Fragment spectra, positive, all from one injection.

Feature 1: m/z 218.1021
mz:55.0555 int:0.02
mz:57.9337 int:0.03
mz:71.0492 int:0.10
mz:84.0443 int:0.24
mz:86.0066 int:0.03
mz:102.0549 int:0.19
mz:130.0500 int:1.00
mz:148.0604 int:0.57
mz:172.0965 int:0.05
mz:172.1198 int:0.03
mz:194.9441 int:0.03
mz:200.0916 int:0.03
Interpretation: Ion C9H16NO5+, likely [M+H]+ of C9H15NO5; structure open. (p = 0.99). Retention 8.0 min.
Chance of each structure for C9H15NO5 [M+H]+: 2-(butanoylamino)pentanedioic acid, CCCC(=O)NC(CCC(=O)O)C(=O)O, p=44%; other, p=56%
Peaks: 172.0965 C8H14NO3+ loss of CH2O2; 148.0604 C5H10NO4+ loss of C4H6O; 130.0500 C5H8NO3+ loss of C4H8O2; 102.0549 C4H8NO2+ loss of C5H8O3; 84.0443 C4H6NO+ loss of C5H10O4; 71.0492 C4H7O+ loss of C5H9NO4

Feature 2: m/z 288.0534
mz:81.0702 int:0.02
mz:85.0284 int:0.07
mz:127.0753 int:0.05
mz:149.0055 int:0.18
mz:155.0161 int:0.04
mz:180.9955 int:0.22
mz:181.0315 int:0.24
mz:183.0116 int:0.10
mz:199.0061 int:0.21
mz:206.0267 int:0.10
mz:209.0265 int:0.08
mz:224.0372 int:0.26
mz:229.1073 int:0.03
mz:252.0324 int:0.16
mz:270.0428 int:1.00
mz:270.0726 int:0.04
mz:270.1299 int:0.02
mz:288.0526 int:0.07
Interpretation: Ion C11H14NO6S+, likely [M+H]+ of C11H13NO6S; structure open. Class: Carboxylic acids and derivatives. (p = 0.98). Retention 8.0 min.
Peaks: 288.0526 C11H14NO6S+ precursor; 270.0428 C11H12NO5S+ loss of H2O; 252.0324 C11H10NO4S+ loss of 2 H2O; 224.0372 C10H10NO3S+ loss of CH2O2 + H2O; 209.0265 C10H9O3S+ loss of CH5NO3; 206.0267 C10H8NO2S+ loss of CH6O4; 199.0061 C8H7O4S+ loss of C3H7NO2; 183.0116 C8H7O3S+ loss of C3H7NO3; 181.0315 C9H9O2S+ loss of C2H5NO4; 180.9955 C8H5O3S+ loss of C3H9NO3; 149.0055 C8H5OS+ loss of C3H9NO5; 127.0753 C7H11O2+ loss of C4H3NO4S; 85.0284 C4H5O2+

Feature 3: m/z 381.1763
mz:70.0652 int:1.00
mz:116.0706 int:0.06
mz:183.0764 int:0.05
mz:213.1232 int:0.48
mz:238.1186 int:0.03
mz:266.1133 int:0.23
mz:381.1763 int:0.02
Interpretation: Ion C17H25N4O6+, likely [M+H]+ of C17H24N4O6; structure open. (p = 0.99). Retention 8.0 min.
Chance of each structure for C17H24N4O6 [M+H]+: O=C1CCC(C(=O)NCC(=O)N2CCCC2C(=O)N2CCCC2C(=O)O)N1 (in silico), p=20%; other, p=80%
Peaks: 381.1763 C17H25N4O6+ precursor; 266.1133 C12H16N3O4+ loss of C5H9NO2; 213.1232 C10H17N2O3+ loss of C7H8N2O3; 183.0764 C8H11N2O3+ loss of C9H14N2O3; 116.0706 C5H10NO2+; 70.0652 C4H8N+

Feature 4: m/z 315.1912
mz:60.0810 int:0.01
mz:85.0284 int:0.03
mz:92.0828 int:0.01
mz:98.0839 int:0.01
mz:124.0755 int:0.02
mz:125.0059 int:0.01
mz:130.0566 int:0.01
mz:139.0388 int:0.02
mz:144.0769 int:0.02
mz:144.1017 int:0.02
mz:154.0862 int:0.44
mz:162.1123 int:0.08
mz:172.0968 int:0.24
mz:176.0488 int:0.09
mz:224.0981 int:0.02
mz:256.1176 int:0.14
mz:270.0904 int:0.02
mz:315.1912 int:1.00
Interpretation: Ion formula C15H27N2O5+; adduct and structure open. (p = 0.94). Retention 8.1 min.
Peaks: 315.1912 C15H27N2O5+ precursor; 256.1176 C12H18NO5+ loss of C3H9N; 172.0968 C8H14NO3+ loss of C7H13NO2; 162.1123 C7H16NO3+ loss of C8H11NO2; 154.0862 C8H12NO2+ loss of C7H15NO3; 124.0755 C7H10NO+ loss of C8H17NO4; 85.0284 C4H5O2+

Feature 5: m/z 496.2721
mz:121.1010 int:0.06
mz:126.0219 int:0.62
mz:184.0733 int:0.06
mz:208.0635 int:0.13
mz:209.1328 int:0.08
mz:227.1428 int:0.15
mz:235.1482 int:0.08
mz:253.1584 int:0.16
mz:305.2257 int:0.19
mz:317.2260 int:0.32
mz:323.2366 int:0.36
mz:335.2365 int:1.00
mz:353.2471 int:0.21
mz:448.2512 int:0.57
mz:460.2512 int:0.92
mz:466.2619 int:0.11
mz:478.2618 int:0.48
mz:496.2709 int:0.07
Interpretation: Ion formula C26H42NO6S+; adduct and structure open. Class: Steroids and steroid derivatives. (p = 0.99). Retention 8.1 min.
Peaks: 496.2709 C26H42NO6S+ precursor; 478.2618 C26H40NO5S+ loss of H2O; 466.2619 C25H40NO5S+ loss of CH2O; 460.2512 C26H38NO4S+ loss of 2 H2O; 448.2512 C25H38NO4S+ loss of CH4O2; 353.2471 C24H33O2+ loss of C2H9NO4S; 335.2365 C24H31O+ loss of C2H11NO5S; 323.2366 C23H31O+ loss of C3H11NO5S; 317.2260 C24H29+ loss of C2H13NO6S; 305.2257 C23H29+ loss of C3H13NO6S; 253.1584 C18H21O+; 235.1482 C18H19+; 227.1428 C16H19O+; 209.1328 C16H17+; 208.0635 C7H14NO4S+; 126.0219 C2H8NO3S+; 121.1010 C9H13+

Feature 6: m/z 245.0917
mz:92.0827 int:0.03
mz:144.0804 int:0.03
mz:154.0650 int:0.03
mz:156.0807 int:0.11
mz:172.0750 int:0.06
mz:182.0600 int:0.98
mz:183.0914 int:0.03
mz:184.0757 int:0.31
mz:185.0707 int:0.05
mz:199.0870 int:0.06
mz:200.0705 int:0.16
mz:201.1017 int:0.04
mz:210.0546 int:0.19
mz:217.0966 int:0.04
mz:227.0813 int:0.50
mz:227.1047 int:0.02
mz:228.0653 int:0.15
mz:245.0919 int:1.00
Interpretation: Formula only (level 4): ion C13H13N2O3+; adduct uncertain. Retention 8.1 min.
Peaks: 245.0919 C13H13N2O3+ precursor; 228.0653 C13H10NO3+ loss of NH3; 227.0813 C13H11N2O2+ loss of H2O; 217.0966 C12H13N2O2+ loss of CO; 210.0546 C13H8NO2+ loss of H2O + NH3; 201.1017 C12H13N2O+ loss of CO2; 200.0705 C12H10NO2+ loss of CH3NO; 199.0870 C12H11N2O+ loss of CH2O2; 185.0707 C11H9N2O+ loss of C2H4O2; 184.0757 C12H10NO+ loss of CH3NO2; 182.0600 C12H8NO+ loss of CH5NO2; 172.0750 C11H10NO+ loss of C2H3NO2; 156.0807 C11H10N+ loss of C2H3NO3

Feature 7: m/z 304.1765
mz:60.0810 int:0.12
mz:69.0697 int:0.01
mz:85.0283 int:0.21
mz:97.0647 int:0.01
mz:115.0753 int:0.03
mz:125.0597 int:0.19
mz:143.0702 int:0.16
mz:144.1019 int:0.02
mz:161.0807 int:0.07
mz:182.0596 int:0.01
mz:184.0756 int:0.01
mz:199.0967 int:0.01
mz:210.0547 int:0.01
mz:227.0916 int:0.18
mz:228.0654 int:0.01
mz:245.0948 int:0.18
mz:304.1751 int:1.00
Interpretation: Level 3: CAR 7:1;O2 | C14H25NO6 | [M+H]+. Retention 8.1 min.
Peaks: 304.1751 C14H26NO6+ precursor; 227.0916 C11H15O5+ loss of C3H11NO; 161.0807 C7H13O4+ loss of C7H13NO2; 144.1019 C7H14NO2+ loss of C7H12O4; 143.0702 C7H11O3+ loss of C7H15NO3; 125.0597 C7H9O2+ loss of C7H17NO4; 115.0753 C6H11O2+ loss of C8H15NO4; 97.0647 C6H9O+; 85.0283 C4H5O2+; 69.0697 C5H9+; 60.0810 C3H10N+

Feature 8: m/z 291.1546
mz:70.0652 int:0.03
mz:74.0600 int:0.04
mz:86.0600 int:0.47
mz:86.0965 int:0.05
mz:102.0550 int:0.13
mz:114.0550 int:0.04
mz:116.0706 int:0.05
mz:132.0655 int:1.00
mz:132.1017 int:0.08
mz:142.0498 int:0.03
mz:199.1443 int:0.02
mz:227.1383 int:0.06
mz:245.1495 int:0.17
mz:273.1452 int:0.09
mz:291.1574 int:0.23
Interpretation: Ion C12H23N2O6+, likely [M+H]+ of C12H22N2O6; structure open. (p = 0.99). Retention 8.1 min.
Chance of each structure for C12H22N2O6 [M+H]+: CCC(C)C(NC(=O)CNC(C(=O)O)C(C)O)C(=O)O (in silico), p=7%; CC(C)CC(NC(=O)CNC(C(=O)O)C(C)O)C(=O)O (in silico), p=6%; other, p=87%
Peaks: 291.1574 C12H23N2O6+ precursor; 273.1452 C12H21N2O5+ loss of H2O; 245.1495 C11H21N2O4+ loss of CH2O2; 227.1383 C11H19N2O3+ loss of CH2O2 + H2O; 132.1017 C6H14NO2+ loss of C6H9NO4; 132.0655 C5H10NO3+ loss of C7H13NO3; 116.0706 C5H10NO2+ loss of C7H13NO4; 102.0550 C4H8NO2+ loss of C8H15NO4; 86.0965 C5H12N+; 86.0600 C4H8NO+

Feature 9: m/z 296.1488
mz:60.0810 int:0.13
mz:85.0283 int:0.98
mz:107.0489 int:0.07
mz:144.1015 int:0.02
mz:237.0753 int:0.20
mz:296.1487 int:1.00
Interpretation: Ion formula C15H22NO5+; adduct and structure open. (p = 1.00). Retention 8.1 min.
Peaks: 296.1487 C15H22NO5+ precursor; 237.0753 C12H13O5+ loss of C3H9N; 107.0489 C7H7O+ loss of C8H15NO4; 85.0283 C4H5O2+; 60.0810 C3H10N+

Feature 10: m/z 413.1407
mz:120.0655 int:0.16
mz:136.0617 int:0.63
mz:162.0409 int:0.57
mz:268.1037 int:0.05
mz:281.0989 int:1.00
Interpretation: C15H20N6O8, [M+H]+: N6-Threonylcarbamoyladenosine or an isomer (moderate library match). CC(O)C(NC(=O)Nc1ncnc2c1ncn2C1OC(CO)C(O)C1O)C(=O)O. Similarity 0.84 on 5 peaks. Retention 8.1 min.
Peaks: 281.0989 C10H13N6O4+ loss of C5H8O4; 162.0409 C6H4N5O+; 136.0617 C5H6N5+; 120.0655 C4H10NO3+

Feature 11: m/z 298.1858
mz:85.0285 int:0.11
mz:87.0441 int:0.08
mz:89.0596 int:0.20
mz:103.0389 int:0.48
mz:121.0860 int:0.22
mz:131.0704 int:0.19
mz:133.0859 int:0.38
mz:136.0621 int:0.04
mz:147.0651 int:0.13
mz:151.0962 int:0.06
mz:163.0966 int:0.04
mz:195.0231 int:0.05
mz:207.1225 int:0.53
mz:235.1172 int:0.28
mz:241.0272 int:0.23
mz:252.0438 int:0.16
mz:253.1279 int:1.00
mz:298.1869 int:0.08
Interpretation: Ion C12H28NO7+, likely [M+NH4]+ of C12H24O7; structure open. (p = 0.96). Retention 8.2 min.
Chance of each structure for C12H24O7 [M+NH4]+: CCOC(=O)COCCOCCOCCOCCO, p=48%; other, p=52%
Peaks: 298.1869 C12H28NO7+ precursor; 253.1279 C10H21O7+ loss of C2H7N; 235.1172 C10H19O6+ loss of C2H9NO; 207.1225 C9H19O5+ loss of C3H9NO2; 163.0966 C7H15O4+ loss of C5H13NO3; 151.0962 C6H15O4+ loss of C6H13NO3; 147.0651 C6H11O4+ loss of C6H17NO3; 133.0859 C6H13O3+ loss of C6H15NO4; 131.0704 C6H11O3+ loss of C6H17NO4; 121.0860 C5H13O3+ loss of C7H15NO4; 103.0389 C4H7O3+ loss of C8H21NO4; 89.0596 C4H9O2+; 87.0441 C4H7O2+; 85.0285 C4H5O2+

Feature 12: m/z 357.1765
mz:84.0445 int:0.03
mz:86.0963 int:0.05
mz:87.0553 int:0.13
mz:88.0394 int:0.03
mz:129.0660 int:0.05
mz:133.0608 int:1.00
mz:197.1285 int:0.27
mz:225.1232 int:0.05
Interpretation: Ion C15H25N4O6+, likely [M+H]+ of C15H24N4O6; structure open. (p = 0.89). Retention 8.2 min.
Chance of each structure for C15H24N4O6 [M+H]+: CC(C)CC(NC(=O)C1CCC(=O)N1)C(=O)NC(CC(N)=O)C(=O)O (in silico), p=6%; CCC(C)C(NC(=O)C1CCC(=O)N1)C(=O)NC(CC(N)=O)C(=O)O (in silico), p=5%; other, p=89%
Peaks: 225.1232 C11H17N2O3+ loss of C4H8N2O3; 197.1285 C10H17N2O2+ loss of C5H8N2O4; 133.0608 C4H9N2O3+; 129.0660 C5H9N2O2+; 87.0553 C3H7N2O+; 86.0963 C5H12N+

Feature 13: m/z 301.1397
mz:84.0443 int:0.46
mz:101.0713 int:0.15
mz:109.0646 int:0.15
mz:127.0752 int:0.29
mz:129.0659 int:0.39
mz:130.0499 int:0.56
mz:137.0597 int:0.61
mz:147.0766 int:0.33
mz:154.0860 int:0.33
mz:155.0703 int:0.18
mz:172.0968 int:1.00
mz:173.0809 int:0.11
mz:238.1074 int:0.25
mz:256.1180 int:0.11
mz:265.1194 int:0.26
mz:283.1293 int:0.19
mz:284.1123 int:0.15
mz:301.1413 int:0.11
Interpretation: Ion C13H21N2O6+, likely [M+H]+ of C13H20N2O6; structure open. (p = 0.92). Retention 8.2 min.
Peaks: 301.1413 C13H21N2O6+ precursor; 284.1123 C13H18NO6+ loss of NH3; 283.1293 C13H19N2O5+ loss of H2O; 256.1180 C12H18NO5+ loss of CH3NO; 238.1074 C12H16NO4+ loss of CH5NO2; 173.0809 C8H13O4+ loss of C5H8N2O2; 172.0968 C8H14NO3+ loss of C5H7NO3; 155.0703 C8H11O3+ loss of C5H10N2O3; 154.0860 C8H12NO2+ loss of C5H9NO4; 147.0766 C5H11N2O3+ loss of C8H10O3; 137.0597 C8H9O2+ loss of C5H12N2O4; 130.0499 C5H8NO3+ loss of C8H13NO3; 129.0659 C5H9N2O2+ loss of C8H12O4; 127.0752 C7H11O2+ loss of C6H10N2O4; 109.0646 C7H9O+ loss of C6H12N2O5; 101.0713 C4H9N2O+; 84.0443 C4H6NO+

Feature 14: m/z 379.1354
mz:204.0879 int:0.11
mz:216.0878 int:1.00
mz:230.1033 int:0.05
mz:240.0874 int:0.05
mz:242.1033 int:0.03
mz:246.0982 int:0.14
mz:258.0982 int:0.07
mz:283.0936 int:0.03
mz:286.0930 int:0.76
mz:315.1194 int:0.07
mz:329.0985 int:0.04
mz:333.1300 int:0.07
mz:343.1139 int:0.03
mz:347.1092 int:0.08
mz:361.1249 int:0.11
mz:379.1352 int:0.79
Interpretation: Ion C15H19N6O6+, likely [M+H]+ of C15H18N6O6; structure open. (p = 0.91). Retention 8.2 min.
Chance of each structure for C15H18N6O6 [M+H]+: COC(=O)NC(C(=O)O)C(O)Cc1c(C)nc2n(C)c3nc[nH]c3c(=O)n12 (in silico), p=22%; other, p=78%
Peaks: 379.1352 C15H19N6O6+ precursor; 361.1249 C15H17N6O5+ loss of H2O; 347.1092 C14H15N6O5+ loss of CH4O; 333.1300 C14H17N6O4+ loss of CH2O2; 315.1194 C14H15N6O3+ loss of CH2O2 + H2O; 286.0930 C13H12N5O3+ loss of C2H7NO3; 230.1033 C11H12N5O+ loss of C4H7NO5; 216.0878 C10H10N5O+ loss of C5H9NO5; 204.0879 C9H10N5O+ loss of C6H9NO5

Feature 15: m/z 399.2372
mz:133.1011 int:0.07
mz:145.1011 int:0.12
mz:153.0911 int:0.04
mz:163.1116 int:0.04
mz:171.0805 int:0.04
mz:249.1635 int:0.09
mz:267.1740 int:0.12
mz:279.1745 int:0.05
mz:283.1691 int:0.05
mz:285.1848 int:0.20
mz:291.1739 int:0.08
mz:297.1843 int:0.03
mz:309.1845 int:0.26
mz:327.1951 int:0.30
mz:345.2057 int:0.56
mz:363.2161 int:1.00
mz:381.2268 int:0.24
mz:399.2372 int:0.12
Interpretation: Ion formula C21H35O7+; adduct and structure open. (p = 1.00). Retention 8.2 min.
Peaks: 399.2372 C21H35O7+ precursor; 381.2268 C21H33O6+ loss of H2O; 363.2161 C21H31O5+ loss of 2 H2O; 345.2057 C21H29O4+ loss of 3 H2O; 327.1951 C21H27O3+ loss of H8O4; 309.1845 C21H25O2+ loss of H10O5; 285.1848 C19H25O2+ loss of C2H10O5; 283.1691 C19H23O2+ loss of C2H12O5; 279.1745 C20H23O+ loss of CH12O6; 267.1740 C19H23O+ loss of C2H12O6; 249.1635 C19H21+ loss of C2H14O7; 153.0911 C9H13O2+; 145.1011 C11H13+; 133.1011 C10H13+

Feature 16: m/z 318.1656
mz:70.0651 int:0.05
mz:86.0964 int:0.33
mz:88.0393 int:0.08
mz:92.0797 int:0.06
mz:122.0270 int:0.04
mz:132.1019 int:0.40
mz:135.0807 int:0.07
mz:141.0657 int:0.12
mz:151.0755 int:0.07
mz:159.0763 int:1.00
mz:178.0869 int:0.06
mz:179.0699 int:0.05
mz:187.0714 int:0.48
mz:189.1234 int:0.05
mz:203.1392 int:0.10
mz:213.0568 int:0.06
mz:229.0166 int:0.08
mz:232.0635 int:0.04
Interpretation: Ion C13H24N3O6+, likely [M+H]+ of C13H23N3O6; structure open. Class: Polypeptides. (p = 0.96). Retention 8.2 min.
Chance of each structure for C13H23N3O6 [M+H]+: Asp-Ala-Leu, CC(C)CC(NC(=O)C(C)NC(=O)C(N)CC(=O)O)C(=O)O, p=18%; Asp-Ala-Ile, CCC(C)C(NC(=O)C(C)NC(=O)C(N)CC(=O)O)C(=O)O, p=11%; other, p=71%
Peaks: 203.1392 C9H19N2O3+ loss of C4H5NO3; 189.1234 C8H17N2O3+ loss of C5H7NO3; 187.0714 C7H11N2O4+ loss of C6H13NO2; 179.0699 C10H11O3+ loss of C3H13N3O3; 178.0869 C10H12NO2+ loss of C3H12N2O4; 159.0763 C6H11N2O3+ loss of C7H13NO3; 151.0755 C9H11O2+ loss of C4H13N3O4; 141.0657 C6H9N2O2+ loss of C7H15NO4; 135.0807 C9H11O+ loss of C4H13N3O5; 132.1019 C6H14NO2+ loss of C7H10N2O4; 88.0393 C3H6NO2+; 86.0964 C5H12N+; 70.0651 C4H8N+

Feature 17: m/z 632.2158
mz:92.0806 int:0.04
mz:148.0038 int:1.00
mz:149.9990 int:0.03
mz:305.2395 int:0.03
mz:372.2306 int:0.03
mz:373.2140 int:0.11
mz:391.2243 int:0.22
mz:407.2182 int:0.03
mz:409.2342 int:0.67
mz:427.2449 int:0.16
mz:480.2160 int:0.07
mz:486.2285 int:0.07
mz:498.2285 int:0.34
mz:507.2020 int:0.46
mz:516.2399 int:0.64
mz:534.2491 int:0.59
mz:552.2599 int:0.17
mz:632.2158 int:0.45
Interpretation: Ion C26H43NNaO11S2+, likely [M+Na]+ of C26H43NO11S2; structure open. (p = 0.97). Retention 8.2 min.
Peaks: 632.2158 C26H43NNaO11S2+ precursor; 552.2599 C26H43NNaO8S+ loss of SO3; 534.2491 C26H41NNaO7S+ loss of H2O4S; 516.2399 C22H39NNaO11+ loss of C4H4S2; 507.2020 C24H36NaO8S+ loss of C2H7NO3S; 498.2285 C25H38O8S+•

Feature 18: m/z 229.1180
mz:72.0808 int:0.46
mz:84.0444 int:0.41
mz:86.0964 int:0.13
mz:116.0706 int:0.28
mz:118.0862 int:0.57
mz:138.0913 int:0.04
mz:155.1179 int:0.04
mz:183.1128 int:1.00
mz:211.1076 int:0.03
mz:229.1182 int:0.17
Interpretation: Ion formula C10H17N2O4+; adduct and structure open. (p = 1.00). Retention 8.2 min.
Peaks: 229.1182 C10H17N2O4+ precursor; 183.1128 C9H15N2O2+ loss of CH2O2; 155.1179 C8H15N2O+ loss of C2H2O3; 118.0862 C5H12NO2+ loss of C5H5NO2; 116.0706 C5H10NO2+ loss of C5H7NO2; 86.0964 C5H12N+ loss of C5H5NO4; 84.0444 C4H6NO+ loss of C6H11NO3; 72.0808 C4H10N+ loss of C6H7NO4

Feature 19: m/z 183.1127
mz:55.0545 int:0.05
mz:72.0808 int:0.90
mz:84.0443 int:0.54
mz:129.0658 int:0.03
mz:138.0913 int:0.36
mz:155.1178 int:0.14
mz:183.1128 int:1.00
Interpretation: Ion formula C9H15N2O2+; adduct and structure open. (p = 0.99) Co-elutes with scan 18, which gives this ion as a fragment: possibly formed in the source. Retention 8.2 min.
Peaks: 183.1128 C9H15N2O2+ precursor; 155.1178 C8H15N2O+ loss of CO; 138.0913 C8H12NO+ loss of CH3NO; 84.0443 C4H6NO+ loss of C5H9NO; 72.0808 C4H10N+ loss of C5H5NO2; 55.0545 C4H7+ loss of C5H8N2O2

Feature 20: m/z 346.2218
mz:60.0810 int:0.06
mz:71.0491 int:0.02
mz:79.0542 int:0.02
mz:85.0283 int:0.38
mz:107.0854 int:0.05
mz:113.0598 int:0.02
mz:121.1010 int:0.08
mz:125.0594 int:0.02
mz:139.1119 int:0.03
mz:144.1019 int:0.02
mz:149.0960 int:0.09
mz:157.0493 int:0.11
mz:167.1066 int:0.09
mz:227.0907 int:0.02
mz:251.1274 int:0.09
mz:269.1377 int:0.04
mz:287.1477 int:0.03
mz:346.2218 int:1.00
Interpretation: CAR 10:1;O2, C17H31NO6, [M+H]+; acylcarnitine by its class-specific fragments. Retention 8.2 min.
Peaks: 346.2218 C17H32NO6+ precursor; 287.1477 C14H23O6+ loss of C3H9N; 269.1377 C14H21O5+ loss of C3H11NO; 251.1274 C14H19O4+ loss of C3H13NO2; 167.1066 C10H15O2+ loss of C7H17NO4; 157.0493 C7H9O4+ loss of C10H23NO2; 149.0960 C10H13O+ loss of C7H19NO5; 144.1019 C7H14NO2+; 139.1119 C9H15O+; 125.0594 C7H9O2+; 121.1010 C9H13+; 113.0598 C6H9O2+; 107.0854 C8H11+; 85.0283 C4H5O2+; 79.0542 C6H7+; 71.0491 C4H7O+; 60.0810 C3H10N+

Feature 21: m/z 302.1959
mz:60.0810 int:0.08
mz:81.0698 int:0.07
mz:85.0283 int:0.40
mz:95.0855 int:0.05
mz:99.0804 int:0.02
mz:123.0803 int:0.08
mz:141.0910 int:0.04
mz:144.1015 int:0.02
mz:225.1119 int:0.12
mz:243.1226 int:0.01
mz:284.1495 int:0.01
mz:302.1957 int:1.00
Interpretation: Fragments are those of a acylcarnitine. Mass fits CAR 8:1;O, C15H27NO5, as [M+H]+. Retention 8.3 min.
Peaks: 302.1957 C15H28NO5+ precursor; 225.1119 C12H17O4+ loss of C3H11NO; 141.0910 C8H13O2+ loss of C7H15NO3; 123.0803 C8H11O+ loss of C7H17NO4; 99.0804 C6H11O+; 95.0855 C7H11+; 85.0283 C4H5O2+; 81.0698 C6H9+; 60.0810 C3H10N+

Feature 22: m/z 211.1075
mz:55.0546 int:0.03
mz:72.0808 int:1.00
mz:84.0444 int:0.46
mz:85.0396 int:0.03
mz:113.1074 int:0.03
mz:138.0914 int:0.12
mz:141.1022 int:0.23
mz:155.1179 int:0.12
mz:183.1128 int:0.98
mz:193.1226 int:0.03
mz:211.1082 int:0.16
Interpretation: Ion formula C10H15N2O3+; adduct and structure open. (p = 1.00). Retention 8.3 min.
Peaks: 211.1082 C10H15N2O3+ precursor; 183.1128 C9H15N2O2+ loss of CO; 155.1179 C8H15N2O+ loss of C2O2; 141.1022 C7H13N2O+ loss of C3H2O2; 138.0914 C8H12NO+ loss of C2H3NO2; 84.0444 C4H6NO+ loss of C6H9NO2; 72.0808 C4H10N+ loss of C6H5NO3

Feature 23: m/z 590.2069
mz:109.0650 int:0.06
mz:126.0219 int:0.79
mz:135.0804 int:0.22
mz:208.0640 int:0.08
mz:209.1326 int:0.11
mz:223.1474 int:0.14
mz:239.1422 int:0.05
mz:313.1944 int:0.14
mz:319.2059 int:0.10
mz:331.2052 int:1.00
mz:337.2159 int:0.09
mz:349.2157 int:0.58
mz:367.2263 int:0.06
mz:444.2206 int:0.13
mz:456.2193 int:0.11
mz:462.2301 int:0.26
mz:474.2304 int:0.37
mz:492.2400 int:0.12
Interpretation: Ion formula C26H40NO10S2+; adduct and structure open. (p = 0.99). Retention 8.3 min.
Peaks: 492.2400 C26H38NO6S+ loss of H2O4S; 462.2301 C25H36NO5S+ loss of CH4O5S; 444.2206 C25H34NO4S+ loss of CH6O6S; 367.2263 C24H31O3+; 349.2157 C24H29O2+; 337.2159 C23H29O2+; 331.2052 C24H27O+; 319.2059 C23H27O+; 313.1944 C24H25+; 239.1422 C17H19O+; 223.1474 C17H19+; 209.1326 C16H17+; 208.0640 C7H14NO4S+; 135.0804 C9H11O+; 126.0219 C2H8NO3S+; 109.0650 C7H9O+

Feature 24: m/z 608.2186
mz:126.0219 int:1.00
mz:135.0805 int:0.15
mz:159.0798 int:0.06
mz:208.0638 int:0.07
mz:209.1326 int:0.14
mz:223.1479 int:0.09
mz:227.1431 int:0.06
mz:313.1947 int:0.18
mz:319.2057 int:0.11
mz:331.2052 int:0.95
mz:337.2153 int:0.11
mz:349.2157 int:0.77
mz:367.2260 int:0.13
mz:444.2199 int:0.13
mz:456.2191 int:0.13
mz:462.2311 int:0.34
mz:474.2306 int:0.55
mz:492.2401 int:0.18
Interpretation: Ion C26H42NO11S2+, likely [M+H]+ of C26H41NO11S2; structure open. (p = 0.93). Retention 8.3 min.
Peaks: 492.2401 C23H40O9S+•; 462.2311 C25H36NO5S+ loss of CH6O6S; 444.2199 C25H34NO4S+ loss of CH8O7S; 367.2260 C24H31O3+; 349.2157 C24H29O2+; 337.2153 C23H29O2+; 331.2052 C24H27O+; 319.2057 C23H27O+; 313.1947 C24H25+; 227.1431 C16H19O+; 223.1479 C17H19+; 209.1326 C16H17+; 208.0638 C7H14NO4S+; 159.0798 C11H11O+; 135.0805 C9H11O+; 126.0219 C2H8NO3S+

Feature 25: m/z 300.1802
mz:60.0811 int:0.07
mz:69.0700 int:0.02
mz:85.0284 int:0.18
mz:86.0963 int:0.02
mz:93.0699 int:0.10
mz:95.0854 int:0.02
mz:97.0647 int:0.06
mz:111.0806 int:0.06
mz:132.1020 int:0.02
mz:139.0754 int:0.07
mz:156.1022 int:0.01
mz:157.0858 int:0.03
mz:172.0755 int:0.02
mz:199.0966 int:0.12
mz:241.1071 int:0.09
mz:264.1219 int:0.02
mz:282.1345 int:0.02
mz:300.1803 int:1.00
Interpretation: acylcarnitine; CAR 8:2;O; C15H25NO5; [M+H]+. Only the carbons, unsaturation and extra oxygens of the chain are known. Retention 8.3 min.
Peaks: 300.1803 C15H26NO5+ precursor; 241.1071 C12H17O5+ loss of C3H9N; 199.0966 C10H15O4+ loss of C5H11NO; 157.0858 C8H13O3+ loss of C7H13NO2; 156.1022 C8H14NO2+ loss of C7H12O3; 139.0754 C8H11O2+ loss of C7H15NO3; 132.1020 C6H14NO2+ loss of C9H12O3; 111.0806 C7H11O+ loss of C8H15NO4; 97.0647 C6H9O+; 95.0854 C7H11+; 93.0699 C7H9+; 86.0963 C5H12N+; 85.0284 C4H5O2+; 69.0700 C5H9+; 60.0811 C3H10N+

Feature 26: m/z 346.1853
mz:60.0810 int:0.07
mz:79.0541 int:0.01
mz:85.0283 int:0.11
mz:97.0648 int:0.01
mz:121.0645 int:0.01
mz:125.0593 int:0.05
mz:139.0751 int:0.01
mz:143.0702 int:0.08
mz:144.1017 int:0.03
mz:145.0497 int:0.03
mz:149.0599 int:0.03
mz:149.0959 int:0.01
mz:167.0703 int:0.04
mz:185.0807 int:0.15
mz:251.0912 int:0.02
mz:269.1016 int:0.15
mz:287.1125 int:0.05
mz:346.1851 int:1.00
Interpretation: Ion C16H28NO7+, likely [M+H]+ of C16H27NO7; structure open. (p = 0.96). Retention 8.3 min.
Peaks: 346.1851 C16H28NO7+ precursor; 287.1125 C13H19O7+ loss of C3H9N; 269.1016 C13H17O6+ loss of C3H11NO; 251.0912 C13H15O5+ loss of C3H13NO2; 185.0807 C9H13O4+ loss of C7H15NO3; 167.0703 C9H11O3+ loss of C7H17NO4; 149.0959 C10H13O+ loss of C6H15NO6; 149.0599 C9H9O2+ loss of C7H19NO5; 145.0497 C6H9O4+; 144.1017 C7H14NO2+; 143.0702 C7H11O3+; 139.0751 C8H11O2+; 125.0593 C7H9O2+; 121.0645 C8H9O+; 97.0648 C6H9O+; 85.0283 C4H5O2+; 79.0541 C6H7+; 60.0810 C3H10N+

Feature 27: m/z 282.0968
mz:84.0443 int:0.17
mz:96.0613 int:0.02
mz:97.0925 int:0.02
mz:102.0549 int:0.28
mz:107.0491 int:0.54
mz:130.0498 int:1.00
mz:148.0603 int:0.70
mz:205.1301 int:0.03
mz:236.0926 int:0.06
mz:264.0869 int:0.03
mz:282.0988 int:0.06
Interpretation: Ion C13H16NO6+, likely [M+H]+ of C13H15NO6; structure open. (p = 1.00). Retention 8.3 min.
Chance of each structure for C13H15NO6 [M+H]+: 4-Hydroxyphenylacetylglutamate, O=C(O)CCC(NC(=O)Cc1ccc(O)cc1)C(=O)O, p=44%; other, p=56%
Peaks: 282.0988 C13H16NO6+ precursor; 236.0926 C12H14NO4+ loss of CH2O2; 148.0603 C5H10NO4+ loss of C8H6O2; 130.0498 C5H8NO3+ loss of C8H8O3; 107.0491 C7H7O+ loss of C6H9NO5; 102.0549 C4H8NO2+ loss of C9H8O4; 84.0443 C4H6NO+ loss of C9H10O5

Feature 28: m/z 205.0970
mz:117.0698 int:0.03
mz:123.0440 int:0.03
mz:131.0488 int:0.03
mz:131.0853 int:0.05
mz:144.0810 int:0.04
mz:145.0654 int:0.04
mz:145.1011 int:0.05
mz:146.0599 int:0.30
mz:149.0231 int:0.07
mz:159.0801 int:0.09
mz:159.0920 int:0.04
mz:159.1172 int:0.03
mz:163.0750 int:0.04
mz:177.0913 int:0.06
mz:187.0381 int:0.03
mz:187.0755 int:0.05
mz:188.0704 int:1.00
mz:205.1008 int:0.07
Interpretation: Level 3: C11H12N2O2 | [M+H]+ | Tryptophan or isomer | NC(Cc1c[nH]c2ccccc12)C(=O)O The spectrum does not separate it from O=C(O)CNCc1c[nH]c2ccccc12. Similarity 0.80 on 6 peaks. Retention 8.3 min.
Peaks: 188.0704 C11H10NO2+ loss of NH3; 159.0920 C10H11N2+ loss of CH2O2; 146.0599 C9H8NO+ loss of C2H5NO; 144.0810 C10H10N+ loss of CH3NO2

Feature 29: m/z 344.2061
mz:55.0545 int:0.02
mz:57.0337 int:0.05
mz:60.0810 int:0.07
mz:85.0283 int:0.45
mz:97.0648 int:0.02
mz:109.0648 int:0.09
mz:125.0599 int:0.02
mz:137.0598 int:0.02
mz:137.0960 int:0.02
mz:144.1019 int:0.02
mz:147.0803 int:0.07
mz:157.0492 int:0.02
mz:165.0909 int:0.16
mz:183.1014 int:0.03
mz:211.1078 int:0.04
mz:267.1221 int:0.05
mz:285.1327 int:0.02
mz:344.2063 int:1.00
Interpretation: acylcarnitine; CAR 10:2;O2; C17H29NO6; [M+H]+. The places of the oxygens and of any double bond are not determined. Retention 8.3 min.
Peaks: 344.2063 C17H30NO6+ precursor; 285.1327 C14H21O6+ loss of C3H9N; 267.1221 C14H19O5+ loss of C3H11NO; 183.1014 C10H15O3+ loss of C7H15NO3; 165.0909 C10H13O2+ loss of C7H17NO4; 157.0492 C7H9O4+ loss of C10H21NO2; 147.0803 C10H11O+ loss of C7H19NO5; 144.1019 C7H14NO2+; 137.0960 C9H13O+; 109.0648 C7H9O+; 85.0283 C4H5O2+; 60.0810 C3H10N+; 57.0337 C3H5O+; 55.0545 C4H7+

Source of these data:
Species: Homo sapiens
Run details: material: meconium; method: LC-MS/MS positive, data-dependent MS2 setting IE0
Project: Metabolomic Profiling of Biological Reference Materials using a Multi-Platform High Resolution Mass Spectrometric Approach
